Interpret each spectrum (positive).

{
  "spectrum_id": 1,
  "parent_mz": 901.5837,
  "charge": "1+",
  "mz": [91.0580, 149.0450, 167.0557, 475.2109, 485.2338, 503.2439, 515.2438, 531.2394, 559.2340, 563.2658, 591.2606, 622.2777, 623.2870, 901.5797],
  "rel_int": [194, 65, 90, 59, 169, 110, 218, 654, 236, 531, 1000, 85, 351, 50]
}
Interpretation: Likely formula C56H76N4O6 ([M+H]+, ion C56H77N4O6+). Estimated probability 0.93. Elutes at 11.2 min.
Assigned peaks: m/z 901.5797 C56H77N4O6+ precursor; m/z 623.2870 C36H39N4O6+; m/z 591.2606 C35H35N4O5+; m/z 563.2658 C34H35N4O4+; m/z 559.2340 C34H31N4O4+; m/z 531.2394 C33H31N4O3+; m/z 515.2438 C32H35O6+; m/z 503.2439 C31H35O6+; m/z 167.0557 C5H11O6+; m/z 149.0450 C5H9O5+

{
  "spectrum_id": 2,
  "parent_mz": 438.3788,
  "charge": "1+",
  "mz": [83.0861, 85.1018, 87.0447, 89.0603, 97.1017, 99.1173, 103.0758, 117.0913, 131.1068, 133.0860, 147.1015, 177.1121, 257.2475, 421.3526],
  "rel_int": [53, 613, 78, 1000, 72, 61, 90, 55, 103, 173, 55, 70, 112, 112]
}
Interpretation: Likely formula C23H48O6 ([M+NH4]+, ion C23H52NO6+). Class: Organooxygen compounds. Estimated probability 0.96. Elutes at 11.1 min.
Assigned peaks: m/z 421.3526 C23H49O6+ (NH3 lost); m/z 147.1015 C7H15O3+; m/z 131.1068 C7H15O2+; m/z 117.0913 C6H13O2+; m/z 103.0758 C5H11O2+; m/z 99.1173 C7H15+; m/z 97.1017 C7H13+; m/z 87.0447 C4H7O2+; m/z 85.1018 C6H13+; m/z 83.0861 C6H11+
Structure candidates for C23H48O6 [M+NH4]+, most likely first: 0.17 CCCCCCCCCCOCC(C)OCC(C)OCC(C)OCCOCCO (in silico); 0.83 other

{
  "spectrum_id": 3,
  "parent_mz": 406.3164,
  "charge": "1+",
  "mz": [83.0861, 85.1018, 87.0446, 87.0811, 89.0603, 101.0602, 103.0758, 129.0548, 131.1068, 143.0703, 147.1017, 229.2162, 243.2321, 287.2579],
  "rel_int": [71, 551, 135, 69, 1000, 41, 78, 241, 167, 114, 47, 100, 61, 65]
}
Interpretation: Likely formula C21H40O6 ([M+NH4]+, ion C21H44NO6+). Estimated probability 0.98. Elutes at 11.0 min.
Assigned peaks: m/z 287.2579 C17H35O3+ (C4H9NO3 lost); m/z 243.2321 C15H31O2+ (C6H13NO4 lost); m/z 229.2162 C14H29O2+ (C7H15NO4 lost); m/z 147.1017 C7H15O3+; m/z 143.0703 C7H11O3+; m/z 131.1068 C7H15O2+; m/z 129.0548 C6H9O3+; m/z 103.0758 C5H11O2+; m/z 101.0602 C5H9O2+; m/z 87.0811 C5H11O+; m/z 87.0446 C4H7O2+; m/z 85.1018 C6H13+; m/z 83.0861 C6H11+

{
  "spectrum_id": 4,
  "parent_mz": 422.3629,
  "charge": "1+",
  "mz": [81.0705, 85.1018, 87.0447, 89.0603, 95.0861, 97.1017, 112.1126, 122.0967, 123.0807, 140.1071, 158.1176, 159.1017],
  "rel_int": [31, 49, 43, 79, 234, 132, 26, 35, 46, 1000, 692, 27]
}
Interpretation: Level 3: related to FA 18:1 amide of gamma-aminobutyric acid, with +C4H6 (+54.0470 Da). Ion C26H48NO3+, neutral C26H47NO3. The scaffold is a hypothesis. Elutes at 11.2 min.
Assigned peaks: m/z 158.1176 C8H16NO2+; m/z 140.1071 C8H14NO+; m/z 123.0807 C8H11O+; m/z 97.1017 C7H13+; m/z 95.0861 C7H11+; m/z 87.0447 C4H7O2+; m/z 81.0705 C6H9+

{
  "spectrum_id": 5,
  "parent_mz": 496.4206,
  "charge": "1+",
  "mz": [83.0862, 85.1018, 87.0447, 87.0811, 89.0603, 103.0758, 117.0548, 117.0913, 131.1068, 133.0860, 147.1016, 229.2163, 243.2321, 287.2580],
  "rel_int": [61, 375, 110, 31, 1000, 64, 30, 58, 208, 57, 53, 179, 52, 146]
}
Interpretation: Likely formula C26H54O7 ([M+NH4]+, ion C26H58NO7+). Class: Organooxygen compounds. Estimated probability 0.99. Elutes at 11.1 min.
Assigned peaks: m/z 243.2321 C15H31O2+; m/z 229.2163 C14H29O2+; m/z 147.1016 C7H15O3+; m/z 131.1068 C7H15O2+; m/z 117.0913 C6H13O2+; m/z 103.0758 C5H11O2+; m/z 87.0447 C4H7O2+; m/z 85.1018 C6H13+; m/z 83.0862 C6H11+

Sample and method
Source given for the study: environmental samples
Instrument: Q Exactive
Preparation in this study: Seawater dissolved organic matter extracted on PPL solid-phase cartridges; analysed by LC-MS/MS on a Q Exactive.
Run details: setting: coastal survey (SMART); material: seawater dissolved organic matter (PPL extract); extract: PPL solid phase extraction
Dataset: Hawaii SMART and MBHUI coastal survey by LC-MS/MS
